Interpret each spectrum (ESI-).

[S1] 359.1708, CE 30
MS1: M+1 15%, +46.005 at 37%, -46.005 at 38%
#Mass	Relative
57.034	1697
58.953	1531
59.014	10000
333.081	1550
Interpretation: The ion is C17H27O8-. tR 1092 s.
Peak assignments: 57.034 C3H5O-; 59.014 C2H3O2-

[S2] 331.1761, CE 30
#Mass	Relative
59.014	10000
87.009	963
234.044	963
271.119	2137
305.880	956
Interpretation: The ion is C16H27O7-. tR 1094 s.
Peak assignments: 59.014 C2H3O2-; 87.009 C3H3O3-; 271.119 C13H19O6- loss of C3H8O

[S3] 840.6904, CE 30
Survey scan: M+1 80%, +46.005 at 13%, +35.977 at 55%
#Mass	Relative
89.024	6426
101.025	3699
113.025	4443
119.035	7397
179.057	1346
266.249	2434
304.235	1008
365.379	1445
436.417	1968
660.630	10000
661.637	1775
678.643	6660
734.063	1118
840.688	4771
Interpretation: Ion C49H94NO9-, likely [M-H]- of C49H95NO9; structure open. tR 1094 s.
Peak assignments: 89.024 C3H5O3-; 101.025 C4H5O3-; 113.025 C5H5O3-; 119.035 C4H7O4-; 179.057 C6H11O6-; 266.249 C17H32NO-; 365.379 C25H49O-; 436.417 C28H54NO2-; 660.630 C43H82NO3-; 840.688 C49H94NO9- precursor

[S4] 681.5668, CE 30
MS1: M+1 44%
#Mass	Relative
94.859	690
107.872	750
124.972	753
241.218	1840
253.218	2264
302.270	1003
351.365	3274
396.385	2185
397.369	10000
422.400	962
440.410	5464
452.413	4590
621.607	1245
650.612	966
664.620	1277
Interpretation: Unassigned. tR 1093 s.

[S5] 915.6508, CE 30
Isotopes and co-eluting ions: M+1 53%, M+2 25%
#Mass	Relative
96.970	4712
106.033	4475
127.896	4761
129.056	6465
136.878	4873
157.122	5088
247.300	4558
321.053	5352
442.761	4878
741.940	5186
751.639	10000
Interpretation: Unknown. tR 1094 s.

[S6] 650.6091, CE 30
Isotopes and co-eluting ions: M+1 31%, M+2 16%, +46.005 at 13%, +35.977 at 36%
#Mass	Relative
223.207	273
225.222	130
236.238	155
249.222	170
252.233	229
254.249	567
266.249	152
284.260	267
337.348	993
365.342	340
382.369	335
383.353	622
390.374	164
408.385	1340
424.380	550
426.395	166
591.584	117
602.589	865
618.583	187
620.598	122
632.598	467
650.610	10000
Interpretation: The ion is C41H80NO4-. tR 1092 s.
Peak assignments: 223.207 C15H27O-; 225.222 C15H29O-; 236.238 C16H30N-; 249.222 C17H29O-; 252.233 C16H30NO-; 254.249 C16H32NO-; 266.249 C17H32NO-; 284.260 C17H34NO2-; 337.348 C23H45O-; 365.342 C24H45O2-; 382.369 C24H48NO2-; 383.353 C24H47O3-; 390.374 C26H48NO-; 408.385 C26H50NO2-; 424.380 C26H50NO3-; 426.395 C26H52NO3-; 602.589 C40H76NO2- loss of CH4O2; 618.583 C40H76NO3- loss of CH4O; 620.598 C40H78NO3- loss of CH2O; 632.598 C41H78NO3- loss of H2O; 650.610 C41H80NO4- precursor

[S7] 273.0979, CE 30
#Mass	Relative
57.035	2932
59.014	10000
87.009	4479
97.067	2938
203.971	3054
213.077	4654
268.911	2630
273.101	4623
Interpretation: The ion is C12H17O7-. tR 1095 s.
Peak assignments: 57.035 C3H5O-; 59.014 C2H3O2-; 87.009 C3H3O3-; 213.077 C10H13O5- loss of C2H4O2; 273.101 C12H17O7- precursor

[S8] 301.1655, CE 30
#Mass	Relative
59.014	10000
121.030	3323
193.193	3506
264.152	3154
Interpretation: The ion is C15H25O6-. tR 1095 s.
Peak assignments: 59.014 C2H3O2-; 121.030 C7H5O2-

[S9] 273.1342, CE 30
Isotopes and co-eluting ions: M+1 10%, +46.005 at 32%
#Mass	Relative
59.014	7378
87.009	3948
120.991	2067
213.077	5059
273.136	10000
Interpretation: The ion is C13H21O6-. tR 1092 s.
Peak assignments: 59.014 C2H3O2-; 87.009 C3H3O3-; 213.077 C10H13O5- loss of C3H8O; 273.136 C13H21O6- precursor

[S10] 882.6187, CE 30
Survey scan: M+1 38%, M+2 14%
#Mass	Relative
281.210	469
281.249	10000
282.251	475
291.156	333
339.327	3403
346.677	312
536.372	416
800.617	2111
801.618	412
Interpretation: No annotation. tR 1092 s.

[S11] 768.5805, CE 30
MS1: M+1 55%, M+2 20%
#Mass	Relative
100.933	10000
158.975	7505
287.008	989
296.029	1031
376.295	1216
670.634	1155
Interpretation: No annotation. tR 1092 s.

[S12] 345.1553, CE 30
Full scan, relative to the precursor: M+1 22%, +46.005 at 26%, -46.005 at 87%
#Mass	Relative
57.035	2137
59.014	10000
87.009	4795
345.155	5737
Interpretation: The ion is C16H25O8-. tR 1094 s.
Peak assignments: 57.035 C3H5O-; 59.014 C2H3O2-; 87.009 C3H3O3-; 345.155 C16H25O8- precursor

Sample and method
Species: Caenorhabditis elegans
Mass spectrometer: Thermo Orbitrap ID-X Tribrid
Genotype: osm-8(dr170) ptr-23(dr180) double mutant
Time: day 1 adult
Material: whole worms (day 1 adults)
Method: negative mode lipidomics, C18
Medium: NGM plates with OP50, 51 mM NaCl
Run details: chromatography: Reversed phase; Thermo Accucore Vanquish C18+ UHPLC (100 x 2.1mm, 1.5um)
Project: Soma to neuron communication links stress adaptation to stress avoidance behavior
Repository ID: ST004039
